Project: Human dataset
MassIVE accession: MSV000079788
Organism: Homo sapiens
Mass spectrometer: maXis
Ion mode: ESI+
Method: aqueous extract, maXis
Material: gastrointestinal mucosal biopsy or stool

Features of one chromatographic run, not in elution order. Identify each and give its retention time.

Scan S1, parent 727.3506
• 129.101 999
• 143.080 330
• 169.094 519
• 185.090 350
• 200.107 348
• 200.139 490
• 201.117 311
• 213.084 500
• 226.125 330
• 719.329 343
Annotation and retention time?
Level 4: C39H44F2N8O4 | [M+H]+. Observed at 282 s.
Peaks:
- 200.139: C9H18N3O2+
- 143.080: C6H11N2O2+

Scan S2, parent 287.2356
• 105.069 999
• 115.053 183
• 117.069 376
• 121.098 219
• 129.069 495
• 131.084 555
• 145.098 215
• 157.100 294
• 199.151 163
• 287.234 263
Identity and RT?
The ion is C20H31O+. Observed at 654 s.
Peaks:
- 287.234: C20H31O+ (precursor)
- 157.100: C12H13+
- 131.084: C10H11+
- 129.069: C10H9+
- 117.069: C9H9+
- 115.053: C9H7+
- 105.069: C8H9+

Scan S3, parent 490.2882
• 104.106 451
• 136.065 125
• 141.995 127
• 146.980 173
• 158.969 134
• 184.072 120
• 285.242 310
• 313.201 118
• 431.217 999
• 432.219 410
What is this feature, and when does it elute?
[M+Na]+ of LPC 14:0, C22H46NO7P. Observed at 475 s.
Peaks:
- 431.217: C19H37NaO7P+
- 285.242: C17H33O3+
- 146.980: C2H5NaO4P+
- 104.106: C5H14NO+

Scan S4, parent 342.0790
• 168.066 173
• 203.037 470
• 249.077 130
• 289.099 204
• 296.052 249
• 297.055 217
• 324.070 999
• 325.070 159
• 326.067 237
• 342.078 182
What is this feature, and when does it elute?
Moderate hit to alpha-Hydroxymidazolam, OCc1ncc2n1-c1ccc(Cl)cc1C(c1ccccc1F)=NC2; C18H13ClFN3O as [M+H]+. The formula is firmer than the structure. Observed at 291 s.
Peaks:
- 342.078: C18H14ClFN3O+ (precursor)
- 324.070: C18H12ClFN3+

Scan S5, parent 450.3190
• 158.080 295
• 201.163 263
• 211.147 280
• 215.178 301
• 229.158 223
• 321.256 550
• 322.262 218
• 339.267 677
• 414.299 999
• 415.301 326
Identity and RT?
[M+H]+ of glycodeoxycholic acid (C26H43NO5); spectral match. CC(CCC(=O)NCC(=O)O)C1CCC2C3CCC4CC(O)CCC4(C)C3CC(O)C12C. Observed at 427 s.
Peaks:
- 414.299: C26H40NO3+
- 339.267: C24H35O+
- 321.256: C24H33+
- 229.158: C16H21O+
- 215.178: C16H23+
- 211.147: C16H19+
- 201.163: C15H21+
- 158.080: C7H12NO3+ (piece *C(C)CCC(=O)NCC(=O)O)

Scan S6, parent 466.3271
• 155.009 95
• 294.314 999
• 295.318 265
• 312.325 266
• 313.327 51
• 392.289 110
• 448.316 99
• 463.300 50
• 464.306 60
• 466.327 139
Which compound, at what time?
The ion is C23H49NO6P+. Observed at 573 s.
Peaks:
- 466.327: C23H49NO6P+ (precursor)
- 448.316: C23H47NO5P+
- 392.289: C20H43NO4P+
- 312.325: C20H42NO+
- 294.314: C20H40N+
- 155.009: C3H8O5P+

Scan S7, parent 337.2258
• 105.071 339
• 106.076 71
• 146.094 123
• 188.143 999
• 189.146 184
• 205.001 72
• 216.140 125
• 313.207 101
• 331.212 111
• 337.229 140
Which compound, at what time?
The ion is C22H29N2O+. Class: Piperidines. Observed at 306 s.
Peaks:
- 337.229: C22H29N2O+ (precursor)
- 188.143: C13H18N+

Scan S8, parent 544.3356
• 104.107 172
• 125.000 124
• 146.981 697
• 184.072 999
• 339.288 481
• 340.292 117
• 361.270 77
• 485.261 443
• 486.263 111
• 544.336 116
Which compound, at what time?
The ion is C26H52NNaO7P+. Class: Glycerophospholipids. Observed at 528 s.
Peaks:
- 544.336: C26H52NNaO7P+ (precursor)
- 485.261: C23H43NaO7P+
- 146.981: C2H5NaO4P+
- 104.107: C5H14NO+

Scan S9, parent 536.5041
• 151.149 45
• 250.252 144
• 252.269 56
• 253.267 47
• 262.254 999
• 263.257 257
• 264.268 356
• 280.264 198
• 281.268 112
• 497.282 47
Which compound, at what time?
C34H66NO3+; most likely C34H65NO3 as [M+H]+. No structure assigned. Observed at 807 s.
Peaks:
- 280.264: C18H34NO+
- 264.268: C18H34N+
- 262.254: C18H32N+
- 252.269: C17H34N+
- 250.252: C17H32N+
- 151.149: C11H19+

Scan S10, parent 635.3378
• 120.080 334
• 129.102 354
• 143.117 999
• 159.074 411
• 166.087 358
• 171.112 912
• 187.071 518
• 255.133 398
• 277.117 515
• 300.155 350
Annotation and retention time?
C30H47N6O9+; most likely C30H46N6O9 as [M+H]+. No structure assigned. Observed at 299 s.
Peaks:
- 300.155: C13H22N3O5+
- 171.112: C8H15N2O2+
- 166.087: C9H12NO2+
- 143.117: C7H15N2O+

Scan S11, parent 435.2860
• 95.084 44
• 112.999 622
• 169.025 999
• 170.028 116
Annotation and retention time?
C22H44O6P+; most likely C22H43O6P as [M+H]+. No structure assigned. Observed at 649 s.
Chance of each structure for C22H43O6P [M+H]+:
- CCCCCCCCC=CCCCCCCC=COCC(O)COP(=O)(O)OC (in silico), p=15%
- something else, p=85%
Peaks:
- 169.025: C4H10O5P+
- 112.999: CH6O4P+
- 95.084: C7H11+
